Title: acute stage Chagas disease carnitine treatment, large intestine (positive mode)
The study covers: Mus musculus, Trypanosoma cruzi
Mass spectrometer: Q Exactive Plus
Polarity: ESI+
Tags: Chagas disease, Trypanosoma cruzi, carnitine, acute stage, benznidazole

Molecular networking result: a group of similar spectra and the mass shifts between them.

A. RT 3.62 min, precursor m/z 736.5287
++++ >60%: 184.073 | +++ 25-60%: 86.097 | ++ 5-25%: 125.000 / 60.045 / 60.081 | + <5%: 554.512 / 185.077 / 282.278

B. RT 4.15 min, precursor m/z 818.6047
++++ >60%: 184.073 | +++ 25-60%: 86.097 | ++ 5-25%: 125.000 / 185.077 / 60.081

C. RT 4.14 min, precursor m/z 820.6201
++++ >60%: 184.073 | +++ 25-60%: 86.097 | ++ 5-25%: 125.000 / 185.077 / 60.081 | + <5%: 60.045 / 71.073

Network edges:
C vs B: delta m/z 2.015, +H2
C vs A: delta m/z 84.091, +C6H12

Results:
B: Main product ions: 184.073 C5H15NO4P+, 125.000 C2H6O4P+, 86.097 C5H12N+, 60.081 C3H10N+. Likely formula C48H84NO7P ([M+H]+, ion C48H85NO7P+). Class: Glycerophospholipids.
C: [M+H]+ of PC O-40:6, C48H86NO7P (rule-based lipid annotation).
A: Main product ions: 184.073 C5H15NO4P+, 86.097 C5H12N+. Lipid: PC O-34:6 (C42H74NO7P, [M+H]+). Only the total of carbons and double bonds is known.
